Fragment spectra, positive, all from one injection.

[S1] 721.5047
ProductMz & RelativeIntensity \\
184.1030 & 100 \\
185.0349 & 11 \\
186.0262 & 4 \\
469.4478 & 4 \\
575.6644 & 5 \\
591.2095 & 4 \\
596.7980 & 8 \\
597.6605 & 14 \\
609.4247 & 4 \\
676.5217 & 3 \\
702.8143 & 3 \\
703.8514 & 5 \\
No confident match or formula. Retention 21.2 min.

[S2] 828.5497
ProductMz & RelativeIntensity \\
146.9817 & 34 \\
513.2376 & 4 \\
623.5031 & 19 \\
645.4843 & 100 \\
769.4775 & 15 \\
C46H80NNaO8P+; most likely C46H80NO8P as [M+Na]+. No structure assigned. Likely class: Glycerophospholipids. Estimated probability 0.98. Retention 18.3 min.
Assigned peaks: 769.4775 = C43H71NaO8P+ (C3H9N lost) | 623.5031 = C41H67O4+ | 513.2376 = C27H39NaO6P+ | 146.9817 = C2H5NaO4P+

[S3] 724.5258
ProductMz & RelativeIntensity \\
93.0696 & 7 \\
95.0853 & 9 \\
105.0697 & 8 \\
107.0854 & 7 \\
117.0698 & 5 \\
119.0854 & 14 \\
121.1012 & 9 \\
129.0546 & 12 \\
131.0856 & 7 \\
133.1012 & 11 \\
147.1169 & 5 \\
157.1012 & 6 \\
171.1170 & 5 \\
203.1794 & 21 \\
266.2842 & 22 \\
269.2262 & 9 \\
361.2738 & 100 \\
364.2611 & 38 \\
Composition C41H75NO7P+; not identified further. Likely class: Glycerophospholipids. Estimated probability 1.00. Retention 20.2 min.
Assigned peaks: 364.2611 = C18H39NO4P+ | 361.2738 = C23H37O3+ | 269.2262 = C20H29+ | 266.2842 = C18H36N+ | 203.1794 = C15H23+ | 171.1170 = C13H15+ | 157.1012 = C12H13+ | 147.1169 = C11H15+ | 133.1012 = C10H13+ | 131.0856 = C10H11+ | 129.0546 = C6H9O3+ | 121.1012 = C9H13+ | 119.0854 = C9H11+ | 117.0698 = C9H9+ | 107.0854 = C8H11+ | 105.0697 = C8H9+ | 95.0853 = C7H11+ | 93.0696 = C7H9+

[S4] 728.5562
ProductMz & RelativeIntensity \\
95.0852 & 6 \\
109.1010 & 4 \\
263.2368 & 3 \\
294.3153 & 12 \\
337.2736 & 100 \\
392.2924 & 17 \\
Composition C41H79NO7P+; not identified further. Likely class: Glycerophospholipids. Estimated probability 1.00. Retention 22.1 min.
Assigned peaks: 392.2924 = C20H43NO4P+ | 337.2736 = C21H37O3+ | 294.3153 = C20H40N+ | 95.0852 = C7H11+

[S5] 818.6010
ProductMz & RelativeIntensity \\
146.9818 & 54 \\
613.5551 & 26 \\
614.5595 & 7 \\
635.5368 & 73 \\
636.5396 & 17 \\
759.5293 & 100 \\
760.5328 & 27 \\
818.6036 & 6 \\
C46H86NNaO7P+; most likely C46H86NO7P as [M+Na]+. No structure assigned. Likely class: Glycerophospholipids. Estimated probability 0.98. Retention 21.8 min.
Assigned peaks: 818.6036 = C46H86NNaO7P+ (precursor) | 759.5293 = C43H77NaO7P+ (C3H9N lost) | 613.5551 = C41H73O3+ | 146.9818 = C2H5NaO4P+

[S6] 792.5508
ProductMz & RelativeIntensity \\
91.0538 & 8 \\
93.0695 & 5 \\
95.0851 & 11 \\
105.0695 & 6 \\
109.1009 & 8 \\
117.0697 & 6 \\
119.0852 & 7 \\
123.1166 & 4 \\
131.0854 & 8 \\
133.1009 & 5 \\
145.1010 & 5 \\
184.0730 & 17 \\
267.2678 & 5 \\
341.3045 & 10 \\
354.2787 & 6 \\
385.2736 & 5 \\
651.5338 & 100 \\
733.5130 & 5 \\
Composition C45H79NO8P+; not identified further. Likely class: Glycerophospholipids. Estimated probability 1.00. Retention 20.8 min.
Assigned peaks: 733.5130 = C43H74O7P+ (C2H5NO lost) | 651.5338 = C43H71O4+ (C2H8NO4P lost) | 385.2736 = C25H37O3+ | 354.2787 = C24H36NO+ | 341.3045 = C21H41O3+ | 267.2678 = C18H35O+ | 184.0730 = C5H15NO4P+ | 145.1010 = C11H13+ | 133.1009 = C10H13+ | 131.0854 = C10H11+ | 123.1166 = C9H15+ | 119.0852 = C9H11+ | 117.0697 = C9H9+ | 109.1009 = C8H13+ | 105.0695 = C8H9+ | 95.0851 = C7H11+ | 93.0695 = C7H9+ | 91.0538 = C7H7+

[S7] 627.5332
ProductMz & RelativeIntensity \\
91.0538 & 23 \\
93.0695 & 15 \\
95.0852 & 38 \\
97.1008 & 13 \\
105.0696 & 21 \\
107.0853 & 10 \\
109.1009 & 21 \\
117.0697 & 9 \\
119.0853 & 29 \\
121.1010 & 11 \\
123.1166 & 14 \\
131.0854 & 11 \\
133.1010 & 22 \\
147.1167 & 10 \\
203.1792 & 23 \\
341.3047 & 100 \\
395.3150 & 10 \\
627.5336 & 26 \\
C41H71O4+; most likely C41H72O5 as [M+H-H2O]+. No structure assigned. Likely class: Glycerolipids. Estimated probability 0.95. Retention 21.1 min.
Assigned peaks: 627.5336 = C41H71O4+ (precursor) | 395.3150 = C24H43O4+ | 341.3047 = C21H41O3+ | 203.1792 = C15H23+ | 147.1167 = C11H15+ | 133.1010 = C10H13+ | 131.0854 = C10H11+ | 123.1166 = C9H15+ | 121.1010 = C9H13+ | 119.0853 = C9H11+ | 117.0697 = C9H9+ | 109.1009 = C8H13+ | 107.0853 = C8H11+ | 105.0696 = C8H9+ | 97.1008 = C7H13+ | 95.0852 = C7H11+ | 93.0695 = C7H9+ | 91.0538 = C7H7+

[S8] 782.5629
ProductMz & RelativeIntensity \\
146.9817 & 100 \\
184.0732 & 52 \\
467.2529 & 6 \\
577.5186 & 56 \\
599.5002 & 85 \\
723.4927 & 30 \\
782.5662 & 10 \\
Lipid PC 34:1 (C42H82NO8P, [M+Na]+); chains and positions are not fixed. Estimated probability 0.97. Retention 20.6 min.
Assigned peaks: 782.5662 = C42H82NNaO8P+ (precursor) | 723.4927 = C39H73NaO8P+ (C3H9N lost) | 577.5186 = C37H69O4+ | 467.2529 = C23H41NaO6P+ | 146.9817 = C2H5NaO4P+

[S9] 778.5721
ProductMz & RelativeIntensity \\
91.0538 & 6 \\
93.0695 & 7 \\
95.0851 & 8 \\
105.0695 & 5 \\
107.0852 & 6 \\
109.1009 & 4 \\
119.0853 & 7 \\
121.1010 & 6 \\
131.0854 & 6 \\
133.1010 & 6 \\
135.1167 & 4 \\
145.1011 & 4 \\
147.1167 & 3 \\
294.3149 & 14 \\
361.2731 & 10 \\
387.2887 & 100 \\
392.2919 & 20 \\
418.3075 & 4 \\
Composition C45H81NO7P+; not identified further. Likely class: Glycerophospholipids. Estimated probability 1.00. Retention 22.0 min.
Assigned peaks: 418.3075 = C22H45NO4P+ | 392.2919 = C20H43NO4P+ | 387.2887 = C25H39O3+ | 361.2731 = C23H37O3+ | 294.3149 = C20H40N+ | 133.1010 = C10H13+ | 131.0854 = C10H11+ | 121.1010 = C9H13+ | 119.0853 = C9H11+ | 107.0852 = C8H11+ | 105.0695 = C8H9+ | 95.0851 = C7H11+ | 93.0695 = C7H9+ | 91.0538 = C7H7+

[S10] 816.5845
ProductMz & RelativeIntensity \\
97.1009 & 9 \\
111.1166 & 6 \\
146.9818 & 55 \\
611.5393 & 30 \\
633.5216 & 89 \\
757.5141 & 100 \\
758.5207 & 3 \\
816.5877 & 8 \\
C46H84NNaO7P+; most likely C46H84NO7P as [M+Na]+. No structure assigned. Likely class: Glycerophospholipids. Estimated probability 0.95. Retention 20.1 min.
Assigned peaks: 816.5877 = C46H84NNaO7P+ (precursor) | 757.5141 = C43H75NaO7P+ (C3H9N lost) | 611.5393 = C41H71O3+ | 146.9818 = C2H5NaO4P+ | 111.1166 = C8H15+ | 97.1009 = C7H13+

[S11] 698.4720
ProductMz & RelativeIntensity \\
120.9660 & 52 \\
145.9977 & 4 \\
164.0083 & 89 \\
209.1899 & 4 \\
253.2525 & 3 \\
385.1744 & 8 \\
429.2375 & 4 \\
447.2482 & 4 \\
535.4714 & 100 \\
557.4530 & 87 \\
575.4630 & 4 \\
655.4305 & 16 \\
C36H70NNaO8P+; most likely C36H70NO8P as [M+Na]+. No structure assigned. Likely class: Glycerophospholipids. Estimated probability 0.99. Retention 18.2 min.
Assigned peaks: 655.4305 = C34H65NaO8P+ (C2H5N lost) | 557.4530 = C34H62NaO4+ (C2H8NO4P lost) | 535.4714 = C34H63O4+ (C2H7NNaO4P lost) | 429.2375 = C20H39NaO6P+ | 385.1744 = C17H31NaO6P+ | 209.1899 = C14H25O+ | 164.0083 = C2H8NNaO4P+ | 145.9977 = C2H6NNaO3P+

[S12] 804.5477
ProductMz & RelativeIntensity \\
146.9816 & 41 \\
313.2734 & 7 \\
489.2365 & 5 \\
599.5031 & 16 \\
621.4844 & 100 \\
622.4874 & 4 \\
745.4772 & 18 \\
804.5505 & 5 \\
C44H80NNaO8P+; most likely C44H80NO8P as [M+Na]+. No structure assigned. Likely class: Glycerophospholipids. Estimated probability 0.95. Retention 18.7 min.
Assigned peaks: 804.5505 = C44H80NNaO8P+ (precursor) | 745.4772 = C41H71NaO8P+ (C3H9N lost) | 599.5031 = C39H67O4+ | 489.2365 = C25H39NaO6P+ | 313.2734 = C19H37O3+ | 146.9816 = C2H5NaO4P+

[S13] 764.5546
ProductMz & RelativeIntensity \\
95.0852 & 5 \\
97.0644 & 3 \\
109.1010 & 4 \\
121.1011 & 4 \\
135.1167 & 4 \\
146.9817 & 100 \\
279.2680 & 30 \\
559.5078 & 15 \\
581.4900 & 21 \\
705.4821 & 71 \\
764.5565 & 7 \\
C42H80NNaO7P+; most likely C42H80NO7P as [M+Na]+. No structure assigned. Likely class: Glycerophospholipids. Estimated probability 0.98. Retention 20.0 min.
Assigned peaks: 764.5565 = C42H80NNaO7P+ (precursor) | 705.4821 = C39H71NaO7P+ (C3H9N lost) | 559.5078 = C37H67O3+ | 279.2680 = C19H35O+ | 146.9817 = C2H5NaO4P+ | 95.0852 = C7H11+

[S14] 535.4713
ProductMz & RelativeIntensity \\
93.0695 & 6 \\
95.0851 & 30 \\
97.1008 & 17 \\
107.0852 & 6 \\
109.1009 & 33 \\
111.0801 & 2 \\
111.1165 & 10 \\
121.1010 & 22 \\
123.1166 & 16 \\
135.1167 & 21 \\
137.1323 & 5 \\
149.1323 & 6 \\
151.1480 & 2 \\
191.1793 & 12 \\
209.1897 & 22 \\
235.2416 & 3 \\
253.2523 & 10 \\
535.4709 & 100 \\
Composition C34H63O4+; not identified further. Likely class: Glycerolipids. Estimated probability 0.95. Retention 18.1 min.
Assigned peaks: 535.4709 = C34H63O4+ (precursor) | 253.2523 = C17H33O+ | 235.2416 = C17H31+ | 209.1897 = C14H25O+ | 191.1793 = C14H23+ | 151.1480 = C11H19+ | 149.1323 = C11H17+ | 137.1323 = C10H17+ | 135.1167 = C10H15+ | 123.1166 = C9H15+ | 121.1010 = C9H13+ | 111.1165 = C8H15+ | 111.0801 = C7H11O+ | 109.1009 = C8H13+ | 107.0852 = C8H11+ | 97.1008 = C7H13+ | 95.0851 = C7H11+ | 93.0695 = C7H9+

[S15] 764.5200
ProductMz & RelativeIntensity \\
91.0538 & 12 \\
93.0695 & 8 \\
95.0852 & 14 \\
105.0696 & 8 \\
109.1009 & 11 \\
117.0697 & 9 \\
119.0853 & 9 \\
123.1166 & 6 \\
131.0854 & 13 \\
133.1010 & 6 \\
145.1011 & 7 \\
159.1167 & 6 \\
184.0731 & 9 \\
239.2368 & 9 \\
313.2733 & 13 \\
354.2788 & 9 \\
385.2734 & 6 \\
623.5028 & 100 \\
Composition C43H75NO8P+; not identified further. Likely class: Glycerophospholipids. Estimated probability 1.00. Retention 18.8 min.
Assigned peaks: 623.5028 = C41H67O4+ (C2H8NO4P lost) | 385.2734 = C25H37O3+ | 354.2788 = C24H36NO+ | 313.2733 = C19H37O3+ | 239.2368 = C16H31O+ | 184.0731 = C5H15NO4P+ | 159.1167 = C12H15+ | 145.1011 = C11H13+ | 133.1010 = C10H13+ | 131.0854 = C10H11+ | 123.1166 = C9H15+ | 119.0853 = C9H11+ | 117.0697 = C9H9+ | 109.1009 = C8H13+ | 105.0696 = C8H9+ | 95.0852 = C7H11+ | 93.0695 = C7H9+ | 91.0538 = C7H7+

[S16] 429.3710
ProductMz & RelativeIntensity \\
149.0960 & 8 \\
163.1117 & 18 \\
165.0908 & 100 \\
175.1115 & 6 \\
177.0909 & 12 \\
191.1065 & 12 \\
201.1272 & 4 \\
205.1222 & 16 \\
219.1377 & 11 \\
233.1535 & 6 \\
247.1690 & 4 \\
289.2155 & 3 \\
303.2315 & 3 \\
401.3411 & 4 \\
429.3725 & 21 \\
Composition C29H49O2+; not identified further. Likely class: Prenol lipids. Estimated probability 0.99. Retention 19.1 min.
Assigned peaks: 429.3725 = C29H49O2+ (precursor) | 401.3411 = C27H45O2+ (C2H4 lost) | 233.1535 = C15H21O2+ (C14H28 lost) | 219.1377 = C14H19O2+ | 205.1222 = C13H17O2+ | 191.1065 = C12H15O2+ | 177.0909 = C11H13O2+ | 175.1115 = C12H15O+ | 165.0908 = C10H13O2+ | 163.1117 = C11H15O+ | 149.0960 = C10H13O+

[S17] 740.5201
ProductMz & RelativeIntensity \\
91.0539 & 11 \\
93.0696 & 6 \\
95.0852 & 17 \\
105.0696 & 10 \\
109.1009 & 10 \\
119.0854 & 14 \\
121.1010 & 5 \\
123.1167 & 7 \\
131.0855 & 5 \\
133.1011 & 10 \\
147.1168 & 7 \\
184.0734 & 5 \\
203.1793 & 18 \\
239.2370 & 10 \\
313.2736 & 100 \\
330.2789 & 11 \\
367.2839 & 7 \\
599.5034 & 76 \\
Fragments are those of a phosphatidylethanolamine. Mass fits PE 36:4, C41H74NO8P, as [M+H]+. Retention 19.3 min.
Assigned peaks: 599.5034 = C39H67O4+ (C2H8NO4P lost) | 367.2839 = C22H39O4+ | 330.2789 = C22H36NO+ | 313.2736 = C19H37O3+ | 239.2370 = C16H31O+ | 203.1793 = C15H23+ | 147.1168 = C11H15+ | 133.1011 = C10H13+ | 131.0855 = C10H11+ | 123.1167 = C9H15+ | 121.1010 = C9H13+ | 119.0854 = C9H11+ | 109.1009 = C8H13+ | 105.0696 = C8H9+ | 95.0852 = C7H11+ | 93.0696 = C7H9+ | 91.0539 = C7H7+

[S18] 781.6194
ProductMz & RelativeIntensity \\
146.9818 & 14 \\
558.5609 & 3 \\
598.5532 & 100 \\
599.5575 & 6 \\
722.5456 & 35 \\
C43H87N2NaO6P+; most likely C43H87N2O6P as [M+Na]+. No structure assigned. Likely class: Sphingolipids. Estimated probability 0.95. Retention 22.2 min.
Assigned peaks: 722.5456 = C40H78NNaO6P+ (C3H9N lost) | 146.9818 = C2H5NaO4P+

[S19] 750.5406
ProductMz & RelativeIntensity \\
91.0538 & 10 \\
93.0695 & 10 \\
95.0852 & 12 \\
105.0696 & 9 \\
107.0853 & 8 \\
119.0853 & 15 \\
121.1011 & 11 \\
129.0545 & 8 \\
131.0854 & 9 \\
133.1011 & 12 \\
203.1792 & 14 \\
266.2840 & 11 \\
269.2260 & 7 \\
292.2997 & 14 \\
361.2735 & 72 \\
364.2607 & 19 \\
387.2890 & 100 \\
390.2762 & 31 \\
Composition C43H77NO7P+; not identified further. Likely class: Glycerophospholipids. Estimated probability 1.00. Retention 20.4 min.
Assigned peaks: 390.2762 = C20H41NO4P+ | 387.2890 = C25H39O3+ | 364.2607 = C18H39NO4P+ | 361.2735 = C23H37O3+ | 292.2997 = C20H38N+ | 269.2260 = C20H29+ | 266.2840 = C18H36N+ | 203.1792 = C15H23+ | 133.1011 = C10H13+ | 131.0854 = C10H11+ | 129.0545 = C6H9O3+ | 121.1011 = C9H13+ | 119.0853 = C9H11+ | 107.0853 = C8H11+ | 105.0696 = C8H9+ | 95.0852 = C7H11+ | 93.0695 = C7H9+ | 91.0538 = C7H7+

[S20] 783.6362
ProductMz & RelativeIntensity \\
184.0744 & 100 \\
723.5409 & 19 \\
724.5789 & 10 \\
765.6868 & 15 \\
sphingomyelin; SM 40:3;O2; C45H87N2O6P; [M+H]+. Retention 20.7 min.

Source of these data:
Organism or sample type: Homo sapiens
Acquired on: LTQ Velos ETD
Clinical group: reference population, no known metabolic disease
Method: LC-MS/MS lipidomics positive mode
Material: blood plasma
Title: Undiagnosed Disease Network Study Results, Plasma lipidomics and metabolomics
